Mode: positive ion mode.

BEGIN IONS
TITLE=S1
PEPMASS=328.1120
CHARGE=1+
89.9244 4
100.9140 4
104.9208 5
109.1121 4
120.0811 9 C8H10N+
149.0712 8 C8H9N2O+
168.1025 16 C9H14NO2+
182.0639 21 C9H12NOS+
208.8528 5
244.1360 5
248.7208 5
290.9945 5
295.1320 6 C17H17N3O2+•
296.9394 5
307.0083 6
328.1120 100 C17H18N3O2S+ (precursor)
END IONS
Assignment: Likely formula C17H17N3O2S ([M+H]+, ion C17H18N3O2S+). RT 190 s.
Chance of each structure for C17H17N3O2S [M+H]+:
COc1c(C)cnc(CSc2nc(O)c3ccccc3n2)c1C: 0.13
other: 0.87

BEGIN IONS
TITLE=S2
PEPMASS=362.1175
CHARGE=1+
90.9768 8
93.0701 3 C7H9+
120.0812 20 C8H10N+
121.0845 2
136.0763 10 C8H10NO+
149.0714 45 C8H9N2O+
150.0747 4
150.0918 10 C9H12NO+
151.0996 14 C9H13NO+•
158.9643 3
166.0866 13 C9H12NO2+
168.1023 100 C9H14NO2+
169.1056 10
195.0230 19
214.0539 16 C9H12NO3S+
298.1554 31 C17H20N3O2+ loss of O2S
299.1591 7
362.1175 67 C17H20N3O4S+ (precursor)
END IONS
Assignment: Level 3: C17H19N3O4S | [M+H]+ | Omeprazole sulfone or isomer | COc1ccc2[nH]c(S(=O)(=O)Cc3ncc(C)c(OC)c3C)nc2c1. (Benzimidazoles). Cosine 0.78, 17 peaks. RT 196 s.

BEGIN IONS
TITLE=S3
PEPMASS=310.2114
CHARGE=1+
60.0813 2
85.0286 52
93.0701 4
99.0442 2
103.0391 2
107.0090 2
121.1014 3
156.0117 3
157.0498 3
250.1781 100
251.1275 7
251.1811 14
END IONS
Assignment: Unknown. RT 198 s.

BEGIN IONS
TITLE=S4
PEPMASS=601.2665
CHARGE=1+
61.0847 3
70.8921 4
79.0286 3
105.0373 3
134.9084 4
159.1138 4
161.9734 4
199.2075 4
209.8037 4
285.1238 13 C16H17N2O3+
299.1393 100 C17H19N2O3+
300.1428 21
303.1343 14 C16H19N2O4+
420.4651 5
450.1895 4
474.1286 4
END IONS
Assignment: Likely formula C33H36N4O7 ([M+H]+, ion C33H37N4O7+). Likely class: Tetrapyrroles and derivatives. RT 251 s.

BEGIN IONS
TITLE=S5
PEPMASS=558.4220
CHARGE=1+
55.0548 16 C4H7+
57.0704 30 C4H9+
59.0497 100 C3H7O+
87.0807 14 C5H11O+
89.0599 96 C4H9O2+
101.0963 30 C6H13O+
103.0756 38 C5H11O2+
115.1122 10 C7H15O+
117.0912 10 C6H13O2+
131.1072 19 C7H15O2+
133.0865 18 C6H13O3+
145.1227 13 C8H17O2+
147.1019 10 C7H15O3+
159.1382 43 C9H19O2+
189.1488 9 C10H21O3+
275.7825 9
443.3288 9
485.8792 9
END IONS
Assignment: Likely formula C27H56O10 ([M+NH4]+, ion C27H60NO10+). Likely class: Organooxygen compounds. RT 275 s.

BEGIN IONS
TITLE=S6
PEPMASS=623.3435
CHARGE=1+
81.0702 3
91.8909 6
99.0441 6 C5H7O2+
107.0857 4
133.1013 3
135.1173 4
145.1018 7 C11H13+
147.1174 11 C11H15+
159.1171 11 C12H15+
161.1328 8 C12H17+
173.1331 9 C13H17+
175.1489 5 C13H19+
255.2110 100 C19H27+
256.2148 20
273.2216 28 C19H29O+
274.2249 7
411.2897 5 C27H39O3+
449.2536 5 C25H37O7+
END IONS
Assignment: Likely formula C33H50O11 ([M+H]+, ion C33H51O11+). Likely class: Steroids and steroid derivatives. RT 278 s.
Chance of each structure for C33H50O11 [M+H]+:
CC1C2C(CC3C4CCC5CC(OC6OC(C(=O)O)C(O)C(O)C6O)CCC5(C)C4CCC32C)OC12CCC(C(=O)O)CO2 (in silico): 0.14
other: 0.86

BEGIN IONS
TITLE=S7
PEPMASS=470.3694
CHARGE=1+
55.0548 8 C4H7+
57.0704 23 C4H9+
59.0497 100 C3H7O+
83.0858 5 C6H11+
87.0805 10 C5H11O+
89.0598 36 C4H9O2+
101.0600 4
101.0963 11 C6H13O+
103.0755 20 C5H11O2+
133.0866 7 C6H13O3+
145.1226 7 C8H17O2+
147.1018 8 C7H15O3+
159.1382 22 C9H19O2+
334.2361 5
362.0311 4
416.1751 4
420.9789 4
439.3833 4
END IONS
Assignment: Likely formula C23H48O8 ([M+NH4]+, ion C23H52NO8+). Likely class: Organooxygen compounds. RT 280 s.
Chance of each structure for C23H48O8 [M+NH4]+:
CCCCOCCCOCCOCCOCCOCCOCCOCCOCCCC (in silico): 0.08
CCCCCOCCOCCOCCOCCOCCOCCOCCOCCCC: 0.04
other: 0.88

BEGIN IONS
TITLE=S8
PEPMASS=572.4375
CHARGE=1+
55.0548 13 C4H7+
57.0704 21 C4H9+
59.0496 100 C3H7O+
69.0415 7
83.0856 8 C6H11+
87.0806 13 C5H11O+
89.0598 54 C4H9O2+
101.0600 8 C5H9O2+
101.0962 26 C6H13O+
103.0757 34 C5H11O2+
131.1070 12 C7H15O2+
132.9751 6
145.1228 17 C8H17O2+
159.1383 54 C9H19O2+
160.9736 7
203.1646 18 C11H23O3+
517.5302 7
551.4624 7
END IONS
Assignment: Likely formula C28H58O10 ([M+NH4]+, ion C28H62NO10+). Likely class: Organooxygen compounds. RT 291 s.

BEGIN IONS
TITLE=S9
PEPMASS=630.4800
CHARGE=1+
55.0548 8 C4H7+
57.0704 23 C4H9+
59.0497 100 C3H7O+
69.0703 12 C5H9+
87.0806 8 C5H11O+
89.0599 35 C4H9O2+
101.0963 17 C6H13O+
103.0755 33 C5H11O2+
131.1072 10 C7H15O2+
140.0733 7
145.1228 32 C8H17O2+
159.1380 40 C9H19O2+
203.1648 9 C11H23O3+
291.7678 9
303.9221 7
362.6843 9
443.7341 9
623.3541 9
END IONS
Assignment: Likely formula C31H64O11 ([M+NH4]+, ion C31H68NO11+). Likely class: Organooxygen compounds. RT 306 s.

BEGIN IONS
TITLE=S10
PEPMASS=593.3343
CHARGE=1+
59.0496 3
82.9152 1
89.0776 1
91.8907 3
93.9559 1
110.0198 1
180.1024 76 C10H14NO2+
181.1055 9
273.1597 4 C16H21N2O2+
301.1550 100 C17H21N2O3+
302.1585 19
303.1610 2
305.1864 3
329.9177 2
471.7227 2
551.8060 2
562.4203 2
END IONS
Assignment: Composition C33H45N4O6+; not identified further. Likely class: Tetrapyrroles and derivatives. RT 341 s.
